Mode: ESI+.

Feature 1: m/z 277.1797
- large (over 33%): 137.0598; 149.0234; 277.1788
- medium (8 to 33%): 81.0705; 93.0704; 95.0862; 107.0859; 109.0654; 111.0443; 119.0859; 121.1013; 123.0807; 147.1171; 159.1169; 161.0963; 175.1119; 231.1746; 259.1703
Ion formula C17H25O3+; adduct and structure open. Estimated probability 1.00. Observed at 9.2 min.
Peak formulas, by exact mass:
- m/z 81.0705 C6H9+
- m/z 93.0704 C7H9+
- m/z 95.0862 C7H11+
- m/z 107.0859 C8H11+
- m/z 109.0654 C7H9O+
- m/z 111.0443 C6H7O2+
- m/z 119.0859 C9H11+
- m/z 137.0598 C8H9O2+
- m/z 147.1171 C11H15+
- m/z 149.0234 C8H5O3+
- m/z 159.1169 C12H15+
- m/z 161.0963 C11H13O+
- m/z 175.1119 C12H15O+
- m/z 231.1746 C16H23O+ (CH2O2 lost)
- m/z 259.1703 C17H23O2+ (H2O lost)
- m/z 277.1788 C17H25O3+ (precursor)

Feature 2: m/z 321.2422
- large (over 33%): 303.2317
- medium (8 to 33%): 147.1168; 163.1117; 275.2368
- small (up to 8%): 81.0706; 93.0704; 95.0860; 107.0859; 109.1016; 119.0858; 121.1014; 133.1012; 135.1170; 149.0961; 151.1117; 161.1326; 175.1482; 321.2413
Likely formula C20H32O3 ([M+H]+, ion C20H33O3+). Estimated probability 0.90. Observed at 9.5 min.
Candidates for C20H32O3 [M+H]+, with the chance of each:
- 12,15-Epoxy-13,14-dimethyloctadeca-12,14,16-trienoic acid, CC=Cc1oc(CCCCCCCCCCC(=O)O)c(C)c1C: 0.42
- 6-Oxocativic acid, CC1=CC(=O)C2C(C)(C)CCCC2(C)C1CCC(C)CC(=O)O: 0.06
- other: 0.52
Peak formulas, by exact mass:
- m/z 81.0706 C6H9+
- m/z 93.0704 C7H9+
- m/z 95.0860 C7H11+
- m/z 107.0859 C8H11+
- m/z 109.1016 C8H13+
- m/z 119.0858 C9H11+
- m/z 135.1170 C10H15+
- m/z 147.1168 C11H15+
- m/z 149.0961 C10H13O+
- m/z 151.1117 C10H15O+
- m/z 161.1326 C12H17+
- m/z 163.1117 C11H15O+
- m/z 175.1482 C13H19+
- m/z 275.2368 C19H31O+ (CH2O2 lost)
- m/z 303.2317 C20H31O2+ (H2O lost)
- m/z 321.2413 C20H33O3+ (precursor)

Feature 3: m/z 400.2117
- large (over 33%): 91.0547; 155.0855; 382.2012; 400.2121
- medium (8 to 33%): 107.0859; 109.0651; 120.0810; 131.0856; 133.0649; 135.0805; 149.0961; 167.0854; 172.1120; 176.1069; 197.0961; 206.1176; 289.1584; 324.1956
Ion formula C23H30NO5+; adduct and structure open. Estimated probability 0.99. Observed at 9.5 min.
Peak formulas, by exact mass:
- m/z 91.0547 C7H7+
- m/z 107.0859 C8H11+
- m/z 109.0651 C7H9O+
- m/z 120.0810 C8H10N+
- m/z 131.0856 C10H11+
- m/z 133.0649 C9H9O+
- m/z 149.0961 C10H13O+
- m/z 155.0855 C12H11+
- m/z 167.0854 C13H11+
- m/z 172.1120 C12H14N+
- m/z 176.1069 C11H14NO+
- m/z 197.0961 C14H13O+
- m/z 206.1176 C12H16NO2+
- m/z 289.1584 C21H21O+
- m/z 324.1956 C21H26NO2+ (C2H4O3 lost)
- m/z 382.2012 C23H28NO4+ (H2O lost)
- m/z 400.2121 C23H30NO5+ (precursor)

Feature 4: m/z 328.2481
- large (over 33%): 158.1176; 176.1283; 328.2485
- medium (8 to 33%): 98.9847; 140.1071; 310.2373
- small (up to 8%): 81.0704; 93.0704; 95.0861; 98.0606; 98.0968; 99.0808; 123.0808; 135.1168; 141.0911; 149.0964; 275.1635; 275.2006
C18H33NO4, [M+H]+: CC(C)CC1NC(=O)CCCCCCCC(C)OC(=O)CC1O or an isomer (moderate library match). Observed at 9.2 min.
Peak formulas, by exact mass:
- m/z 135.1168 C10H15+
- m/z 140.1071 C8H14NO+
- m/z 158.1176 C8H16NO2+
- m/z 176.1283 C8H18NO3+
- m/z 310.2373 C18H32NO3+ (H2O lost)
- m/z 328.2485 C18H34NO4+ (precursor)

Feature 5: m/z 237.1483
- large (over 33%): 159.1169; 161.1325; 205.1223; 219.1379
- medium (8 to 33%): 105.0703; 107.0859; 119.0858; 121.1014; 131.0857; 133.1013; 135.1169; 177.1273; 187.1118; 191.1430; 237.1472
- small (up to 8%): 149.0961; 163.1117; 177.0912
Likely formula C14H20O3 ([M+H]+, ion C14H21O3+). Estimated probability 0.90. Observed at 9.4 min.
Peak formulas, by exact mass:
- m/z 105.0703 C8H9+
- m/z 107.0859 C8H11+
- m/z 119.0858 C9H11+
- m/z 131.0857 C10H11+
- m/z 135.1169 C10H15+
- m/z 149.0961 C10H13O+ (C4H8O2 lost)
- m/z 159.1169 C12H15+ (C2H6O3 lost)
- m/z 161.1325 C12H17+ (C2H4O3 lost)
- m/z 163.1117 C11H15O+ (C3H6O2 lost)
- m/z 177.0912 C11H13O2+ (C3H8O lost)
- m/z 177.1273 C12H17O+ (C2H4O2 lost)
- m/z 187.1118 C13H15O+ (CH6O2 lost)
- m/z 191.1430 C13H19O+ (CH2O2 lost)
- m/z 205.1223 C13H17O2+ (CH4O lost)
- m/z 219.1379 C14H19O2+ (H2O lost)
- m/z 237.1472 C14H21O3+ (precursor)

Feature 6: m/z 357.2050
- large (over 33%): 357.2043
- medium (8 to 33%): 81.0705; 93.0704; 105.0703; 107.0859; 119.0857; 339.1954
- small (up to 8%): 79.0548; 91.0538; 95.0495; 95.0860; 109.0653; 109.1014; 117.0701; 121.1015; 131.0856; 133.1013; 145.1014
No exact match. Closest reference: Tibolone, C#CC1(O)CCC2C3C(C)CC4=C(CCC(=O)C4)C3CCC21C ([M+H]+ 313.2162), shifted by +43.9898 (+CO2). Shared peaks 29, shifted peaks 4. So [M+H]+ of C22H28O4. Probably a carboxyl group added; the site is not known. The link is tentative. Observed at 9.5 min.
Peak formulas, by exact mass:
- m/z 79.0548 C6H7+
- m/z 81.0705 C6H9+
- m/z 91.0538 C7H7+
- m/z 93.0704 C7H9+
- m/z 95.0495 C6H7O+
- m/z 95.0860 C7H11+
- m/z 105.0703 C8H9+
- m/z 107.0859 C8H11+
- m/z 109.0653 C7H9O+
- m/z 117.0701 C9H9+
- m/z 119.0857 C9H11+
- m/z 131.0856 C10H11+
- m/z 339.1954 C22H27O3+ (H2O lost)
- m/z 357.2043 C22H29O4+ (precursor)

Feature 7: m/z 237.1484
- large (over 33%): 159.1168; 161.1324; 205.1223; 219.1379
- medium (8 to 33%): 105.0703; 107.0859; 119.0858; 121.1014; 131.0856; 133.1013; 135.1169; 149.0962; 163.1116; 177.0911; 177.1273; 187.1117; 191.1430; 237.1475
Likely formula C14H20O3 ([M+H]+, ion C14H21O3+). Estimated probability 0.90. Observed at 9.5 min.
Peak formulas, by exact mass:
- m/z 105.0703 C8H9+
- m/z 107.0859 C8H11+
- m/z 119.0858 C9H11+
- m/z 131.0856 C10H11+
- m/z 135.1169 C10H15+
- m/z 149.0962 C10H13O+ (C4H8O2 lost)
- m/z 159.1168 C12H15+ (C2H6O3 lost)
- m/z 161.1324 C12H17+ (C2H4O3 lost)
- m/z 163.1116 C11H15O+ (C3H6O2 lost)
- m/z 177.0911 C11H13O2+ (C3H8O lost)
- m/z 177.1273 C12H17O+ (C2H4O2 lost)
- m/z 187.1117 C13H15O+ (CH6O2 lost)
- m/z 191.1430 C13H19O+ (CH2O2 lost)
- m/z 205.1223 C13H17O2+ (CH4O lost)
- m/z 219.1379 C14H19O2+ (H2O lost)
- m/z 237.1475 C14H21O3+ (precursor)

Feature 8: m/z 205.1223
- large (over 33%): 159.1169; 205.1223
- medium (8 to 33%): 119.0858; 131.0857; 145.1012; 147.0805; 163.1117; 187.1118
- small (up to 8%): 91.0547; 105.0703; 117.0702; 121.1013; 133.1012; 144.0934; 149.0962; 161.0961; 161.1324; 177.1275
Ion formula C13H17O2+; adduct and structure open. Estimated probability 1.00. Observed at 9.5 min.
Peak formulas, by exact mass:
- m/z 91.0547 C7H7+
- m/z 105.0703 C8H9+
- m/z 117.0702 C9H9+ (C4H8O2 lost)
- m/z 119.0858 C9H11+ (C4H6O2 lost)
- m/z 131.0857 C10H11+ (C3H6O2 lost)
- m/z 144.0934 C11H12+•
- m/z 147.0805 C10H11O+ (C3H6O lost)
- m/z 149.0962 C10H13O+ (C3H4O lost)
- m/z 159.1169 C12H15+ (CH2O2 lost)
- m/z 161.0961 C11H13O+ (C2H4O lost)
- m/z 161.1324 C12H17+ (CO2 lost)
- m/z 163.1117 C11H15O+ (C2H2O lost)
- m/z 177.1275 C12H17O+ (CO lost)
- m/z 187.1118 C13H15O+ (H2O lost)
- m/z 205.1223 C13H17O2+ (precursor)

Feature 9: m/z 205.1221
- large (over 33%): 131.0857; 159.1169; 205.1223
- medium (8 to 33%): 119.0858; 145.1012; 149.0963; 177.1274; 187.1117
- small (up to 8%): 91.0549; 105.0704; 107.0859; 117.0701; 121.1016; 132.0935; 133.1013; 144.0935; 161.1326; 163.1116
Ion formula C13H17O2+; adduct and structure open. Estimated probability 1.00. Observed at 9.4 min.
Peak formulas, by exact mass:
- m/z 91.0549 C7H7+
- m/z 105.0704 C8H9+
- m/z 107.0859 C8H11+ (C5H6O2 lost)
- m/z 117.0701 C9H9+ (C4H8O2 lost)
- m/z 119.0858 C9H11+ (C4H6O2 lost)
- m/z 131.0857 C10H11+ (C3H6O2 lost)
- m/z 149.0963 C10H13O+ (C3H4O lost)
- m/z 159.1169 C12H15+ (CH2O2 lost)
- m/z 161.1326 C12H17+ (CO2 lost)
- m/z 163.1116 C11H15O+ (C2H2O lost)
- m/z 177.1274 C12H17O+ (CO lost)
- m/z 187.1117 C13H15O+ (H2O lost)
- m/z 205.1223 C13H17O2+ (precursor)

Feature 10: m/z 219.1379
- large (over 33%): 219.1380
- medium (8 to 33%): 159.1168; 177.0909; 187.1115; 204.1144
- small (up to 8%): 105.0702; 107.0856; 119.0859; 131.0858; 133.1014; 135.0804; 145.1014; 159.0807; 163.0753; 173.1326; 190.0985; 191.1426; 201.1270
Ion formula C14H19O2+; adduct and structure open. Estimated probability 1.00. Observed at 9.6 min.
Peak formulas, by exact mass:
- m/z 105.0702 C8H9+
- m/z 107.0856 C8H11+
- m/z 119.0859 C9H11+
- m/z 131.0858 C10H11+ (C4H8O2 lost)
- m/z 159.0807 C11H11O+ (C3H8O lost)
- m/z 159.1168 C12H15+ (C2H4O2 lost)
- m/z 163.0753 C10H11O2+ (C4H8 lost)
- m/z 173.1326 C13H17+ (CH2O2 lost)
- m/z 177.0909 C11H13O2+ (C3H6 lost)
- m/z 187.1115 C13H15O+ (CH4O lost)
- m/z 190.0985 C12H14O2+•
- m/z 191.1426 C13H19O+ (CO lost)
- m/z 201.1270 C14H17O+ (H2O lost)
- m/z 204.1144 C13H16O2+•
- m/z 219.1380 C14H19O2+ (precursor)

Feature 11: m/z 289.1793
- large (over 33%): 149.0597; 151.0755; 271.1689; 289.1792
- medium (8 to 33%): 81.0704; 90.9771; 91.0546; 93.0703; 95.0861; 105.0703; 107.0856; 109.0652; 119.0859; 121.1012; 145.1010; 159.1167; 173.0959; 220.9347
Ion formula C18H25O3+; adduct and structure open. Estimated probability 1.00. Observed at 9.4 min.
Peak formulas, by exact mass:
- m/z 81.0704 C6H9+
- m/z 91.0546 C7H7+
- m/z 93.0703 C7H9+
- m/z 95.0861 C7H11+
- m/z 105.0703 C8H9+
- m/z 107.0856 C8H11+
- m/z 109.0652 C7H9O+
- m/z 119.0859 C9H11+
- m/z 149.0597 C9H9O2+
- m/z 151.0755 C9H11O2+
- m/z 159.1167 C12H15+
- m/z 173.0959 C12H13O+
- m/z 271.1689 C18H23O2+ (H2O lost)
- m/z 289.1792 C18H25O3+ (precursor)

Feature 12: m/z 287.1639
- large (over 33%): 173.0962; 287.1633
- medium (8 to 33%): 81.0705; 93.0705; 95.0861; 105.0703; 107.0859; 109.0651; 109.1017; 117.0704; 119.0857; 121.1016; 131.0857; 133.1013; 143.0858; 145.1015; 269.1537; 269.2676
Ion formula C18H23O3+; adduct and structure open. Estimated probability 1.00. Observed at 9.4 min.
Peak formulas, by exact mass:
- m/z 81.0705 C6H9+
- m/z 93.0705 C7H9+
- m/z 95.0861 C7H11+
- m/z 105.0703 C8H9+
- m/z 107.0859 C8H11+
- m/z 109.0651 C7H9O+
- m/z 109.1017 C8H13+
- m/z 117.0704 C9H9+
- m/z 119.0857 C9H11+
- m/z 131.0857 C10H11+
- m/z 143.0858 C11H11+
- m/z 173.0962 C12H13O+
- m/z 269.1537 C18H21O2+ (H2O lost)
- m/z 287.1633 C18H23O3+ (precursor)

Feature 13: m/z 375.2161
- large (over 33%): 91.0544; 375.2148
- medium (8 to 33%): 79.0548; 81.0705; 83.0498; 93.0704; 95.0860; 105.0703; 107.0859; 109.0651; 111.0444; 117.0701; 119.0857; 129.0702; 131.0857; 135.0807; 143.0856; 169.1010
No annotation. Observed at 9.5 min.

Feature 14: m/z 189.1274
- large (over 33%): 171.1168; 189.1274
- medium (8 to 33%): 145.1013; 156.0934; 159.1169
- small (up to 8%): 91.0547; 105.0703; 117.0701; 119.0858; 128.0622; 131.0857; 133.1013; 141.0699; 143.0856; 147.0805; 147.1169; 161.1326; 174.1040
Ion formula C13H17O+; adduct and structure open. Estimated probability 1.00. Observed at 9.7 min.
Peak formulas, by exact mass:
- m/z 105.0703 C8H9+ (C5H8O lost)
- m/z 119.0858 C9H11+ (C4H6O lost)
- m/z 143.0856 C11H11+ (C2H6O lost)
- m/z 147.0805 C10H11O+ (C3H6 lost)
- m/z 147.1169 C11H15+ (C2H2O lost)
- m/z 156.0934 C12H12+•
- m/z 159.1169 C12H15+ (CH2O lost)
- m/z 171.1168 C13H15+ (H2O lost)
- m/z 189.1274 C13H17O+ (precursor)

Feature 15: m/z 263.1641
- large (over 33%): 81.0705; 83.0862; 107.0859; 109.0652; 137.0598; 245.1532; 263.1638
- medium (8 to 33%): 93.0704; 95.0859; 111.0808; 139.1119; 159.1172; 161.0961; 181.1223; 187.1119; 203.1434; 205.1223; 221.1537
Ion formula C16H23O3+; adduct and structure open. Estimated probability 1.00. Observed at 9.2 min.
Peak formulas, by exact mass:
- m/z 81.0705 C6H9+
- m/z 83.0862 C6H11+
- m/z 93.0704 C7H9+
- m/z 95.0859 C7H11+
- m/z 107.0859 C8H11+
- m/z 109.0652 C7H9O+
- m/z 111.0808 C7H11O+
- m/z 137.0598 C8H9O2+
- m/z 139.1119 C9H15O+
- m/z 159.1172 C12H15+
- m/z 161.0961 C11H13O+
- m/z 181.1223 C11H17O2+ (C5H6O lost)
- m/z 187.1119 C13H15O+ (C3H8O2 lost)
- m/z 203.1434 C14H19O+ (C2H4O2 lost)
- m/z 205.1223 C13H17O2+ (C3H6O lost)
- m/z 221.1537 C14H21O2+ (C2H2O lost)
- m/z 245.1532 C16H21O2+ (H2O lost)
- m/z 263.1638 C16H23O3+ (precursor)

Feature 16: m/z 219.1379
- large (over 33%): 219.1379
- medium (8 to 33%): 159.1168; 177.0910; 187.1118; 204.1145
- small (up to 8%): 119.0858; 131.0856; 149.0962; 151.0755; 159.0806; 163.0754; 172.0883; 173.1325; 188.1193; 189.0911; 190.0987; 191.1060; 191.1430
Ion formula C14H19O2+; adduct and structure open. Estimated probability 1.00. Observed at 9.5 min.
Peak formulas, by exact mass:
- m/z 119.0858 C9H11+
- m/z 131.0856 C10H11+ (C4H8O2 lost)
- m/z 149.0962 C10H13O+ (C4H6O lost)
- m/z 151.0755 C9H11O2+ (C5H8 lost)
- m/z 159.0806 C11H11O+ (C3H8O lost)
- m/z 159.1168 C12H15+ (C2H4O2 lost)
- m/z 163.0754 C10H11O2+ (C4H8 lost)
- m/z 172.0883 C12H12O+•
- m/z 173.1325 C13H17+ (CH2O2 lost)
- m/z 177.0910 C11H13O2+ (C3H6 lost)
- m/z 187.1118 C13H15O+ (CH4O lost)
- m/z 188.1193 C13H16O+•
- m/z 189.0911 C12H13O2+ (C2H6 lost)
- m/z 190.0987 C12H14O2+•
- m/z 191.1060 C12H15O2+ (C2H4 lost)
- m/z 191.1430 C13H19O+ (CO lost)
- m/z 204.1145 C13H16O2+•
- m/z 219.1379 C14H19O2+ (precursor)

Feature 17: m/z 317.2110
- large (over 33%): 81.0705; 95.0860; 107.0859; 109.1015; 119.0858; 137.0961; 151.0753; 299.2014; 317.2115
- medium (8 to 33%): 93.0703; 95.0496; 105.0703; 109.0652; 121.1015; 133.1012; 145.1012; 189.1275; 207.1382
Ion formula C20H29O3+; adduct and structure open. Estimated probability 1.00. Observed at 9.5 min.
Peak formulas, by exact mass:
- m/z 81.0705 C6H9+
- m/z 93.0703 C7H9+
- m/z 95.0496 C6H7O+
- m/z 95.0860 C7H11+
- m/z 105.0703 C8H9+
- m/z 107.0859 C8H11+
- m/z 109.0652 C7H9O+
- m/z 109.1015 C8H13+
- m/z 119.0858 C9H11+
- m/z 137.0961 C9H13O+
- m/z 151.0753 C9H11O2+
- m/z 189.1275 C13H17O+
- m/z 207.1382 C13H19O2+
- m/z 299.2014 C20H27O2+ (H2O lost)
- m/z 317.2115 C20H29O3+ (precursor)

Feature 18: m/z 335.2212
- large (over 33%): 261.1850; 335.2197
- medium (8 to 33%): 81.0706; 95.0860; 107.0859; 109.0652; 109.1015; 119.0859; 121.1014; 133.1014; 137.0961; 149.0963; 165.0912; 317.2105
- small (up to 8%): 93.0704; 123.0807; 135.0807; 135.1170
Ion formula C20H31O4+; adduct and structure open. Estimated probability 1.00. Observed at 9.6 min.
Peak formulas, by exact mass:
- m/z 81.0706 C6H9+
- m/z 93.0704 C7H9+
- m/z 95.0860 C7H11+
- m/z 107.0859 C8H11+
- m/z 109.0652 C7H9O+
- m/z 109.1015 C8H13+
- m/z 119.0859 C9H11+
- m/z 135.1170 C10H15+
- m/z 137.0961 C9H13O+
- m/z 149.0963 C10H13O+
- m/z 165.0912 C10H13O2+
- m/z 261.1850 C17H25O2+ (C3H6O2 lost)
- m/z 335.2197 C20H31O4+ (precursor)

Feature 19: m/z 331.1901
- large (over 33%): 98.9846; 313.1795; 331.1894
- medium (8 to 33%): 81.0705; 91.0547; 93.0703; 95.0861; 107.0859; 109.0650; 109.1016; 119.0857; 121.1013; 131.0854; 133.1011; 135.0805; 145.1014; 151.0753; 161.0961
Ion formula C20H27O4+; adduct and structure open. Estimated probability 0.99. Observed at 9.4 min.
Peak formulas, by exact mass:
- m/z 81.0705 C6H9+
- m/z 91.0547 C7H7+
- m/z 93.0703 C7H9+
- m/z 95.0861 C7H11+
- m/z 107.0859 C8H11+
- m/z 109.0650 C7H9O+
- m/z 109.1016 C8H13+
- m/z 119.0857 C9H11+
- m/z 131.0854 C10H11+
- m/z 151.0753 C9H11O2+
- m/z 161.0961 C11H13O+
- m/z 313.1795 C20H25O3+ (H2O lost)
- m/z 331.1894 C20H27O4+ (precursor)

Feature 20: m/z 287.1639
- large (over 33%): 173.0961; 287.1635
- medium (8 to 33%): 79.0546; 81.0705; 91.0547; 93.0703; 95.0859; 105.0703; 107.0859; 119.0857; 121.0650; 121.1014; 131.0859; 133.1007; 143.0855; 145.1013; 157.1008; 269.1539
Ion formula C18H23O3+; adduct and structure open. Estimated probability 1.00. Observed at 9.3 min.
Peak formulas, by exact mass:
- m/z 79.0546 C6H7+
- m/z 81.0705 C6H9+
- m/z 91.0547 C7H7+
- m/z 93.0703 C7H9+
- m/z 95.0859 C7H11+
- m/z 105.0703 C8H9+
- m/z 107.0859 C8H11+
- m/z 119.0857 C9H11+
- m/z 121.0650 C8H9O+
- m/z 131.0859 C10H11+
- m/z 143.0855 C11H11+
- m/z 157.1008 C12H13+
- m/z 173.0961 C12H13O+
- m/z 269.1539 C18H21O2+ (H2O lost)
- m/z 287.1635 C18H23O3+ (precursor)

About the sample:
Source given for the study: environmental samples
Mass spectrometer: Q Exactive
Material: seawater dissolved organic matter
Extract: PPL solid-phase extraction
Study: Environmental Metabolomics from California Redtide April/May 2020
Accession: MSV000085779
